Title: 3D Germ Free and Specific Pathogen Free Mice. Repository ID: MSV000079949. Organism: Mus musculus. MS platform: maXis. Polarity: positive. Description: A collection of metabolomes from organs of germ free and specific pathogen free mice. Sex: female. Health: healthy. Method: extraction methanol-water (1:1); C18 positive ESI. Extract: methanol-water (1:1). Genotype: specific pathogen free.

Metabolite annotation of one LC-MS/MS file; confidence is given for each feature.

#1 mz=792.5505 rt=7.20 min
651.529 ... 100
652.534 ... 60
371.192 ... 15
653.539 ... 14
342.304 ... 12
140.071 ... 12 = C7H10NO2+
371.160 ... 12 = C18H28O6P+
98.999 ... 11
307.936 ... 11
128.860 ... 10
Annotation: Ion formula C45H79NO8P+; adduct and structure open. Likely class: Glycerophospholipids.

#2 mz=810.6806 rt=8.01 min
184.076 ... 100
264.270 ... 38 = C18H34N+
630.613 ... 17 = C46H78+•
792.667 ... 14 = C48H90NO7+ loss of H2O
631.625 ... 13
808.574 ... 13
185.078 ... 10
613.612 ... 8 = C39H81O4+ loss of C9H11NO4
612.599 ... 8
265.279 ... 8
Annotation: HexCer 18:1;O2/24:1, C48H91NO8, [M+H]+; hexosylceramide by its class-specific fragments. Double-bond positions are not determined.

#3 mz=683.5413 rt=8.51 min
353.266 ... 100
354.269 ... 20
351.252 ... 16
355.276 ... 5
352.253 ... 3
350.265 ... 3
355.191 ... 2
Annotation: Ion formula C38H76NaO8+; adduct and structure open.

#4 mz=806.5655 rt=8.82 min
184.076 ... 100 = C12H10NO+
264.269 ... 49 = C18H34N+
630.615 ... 26
792.671 ... 18
282.279 ... 13 = C18H36NO+
612.606 ... 12 = C42H78NO+ loss of C4H3O7P
806.570 ... 8 = C46H81NO8P+ (precursor)
252.265 ... 8
185.077 ... 7
622.483 ... 6
Annotation: C46H81NO8P+; most likely C46H80NO8P as [M+H]+. No structure assigned. Likely class: Glycerophospholipids.

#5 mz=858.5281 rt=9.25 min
208.001 ... 100 = C5H7NO6P+
858.529 ... 45 = C48H77NO10P+ (precursor)
673.524 ... 44
674.516 ... 43
651.539 ... 23
772.501 ... 19
110.026 ... 15
856.441 ... 14
184.074 ... 11
105.077 ... 11
Annotation: Lipid: PS 42:9 (C48H76NO10P, [M+H]+). Only the total of carbons and double bonds is known.

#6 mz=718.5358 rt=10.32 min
577.518 ... 100 = C37H69O4+ loss of C2H8NO4P
578.521 ... 72
135.117 ... 21 = C10H15+
339.287 ... 19
184.077 ... 19
421.825 ... 16
81.076 ... 16
149.135 ... 15
168.063 ... 15
611.483 ... 15 = C36H68O5P+ loss of C3H9NO3
Annotation: Ion formula C39H77NO8P+; adduct and structure open. Likely class: Glycerophospholipids.

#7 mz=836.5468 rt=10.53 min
651.533 ... 100
652.540 ... 54 = C39H75NO4P+ loss of C7H4O6
184.075 ... 48
653.534 ... 42 = C39H73O7+ loss of C7H6NO3P
667.523 ... 19
111.100 ... 17
119.087 ... 17
342.302 ... 17 = C20H40NO3+
237.281 ... 15
337.195 ... 15
Annotation: Fragments are those of a phosphatidylserine. Mass fits PS 40:6, C46H78NO10P, as [M+H]+.

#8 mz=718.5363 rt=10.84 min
577.517 ... 100 = C37H69O4+ loss of C2H8NO4P
578.525 ... 69 = C33H73NO4P+ loss of C6H4O4
109.104 ... 25
579.528 ... 20
125.007 ... 20
494.451 ... 19
95.057 ... 19
150.139 ... 17
149.134 ... 17
221.010 ... 17
Annotation: [M+H]+ of PE 34:1, C39H76NO8P (rule-based lipid annotation). Sum composition; the individual chains are not resolved.

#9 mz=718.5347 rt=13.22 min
577.516 ... 100 = C37H69O4+ loss of C2H8NO4P
578.519 ... 48
184.075 ... 31 = C12H10NO+
226.950 ... 20
580.537 ... 13
379.914 ... 12
578.418 ... 12 = C30H61NO7P+ loss of C9H16O
106.957 ... 11
578.623 ... 11
90.984 ... 11
Annotation: Ion formula C39H77NO8P+; adduct and structure open. Likely class: Glycerophospholipids.
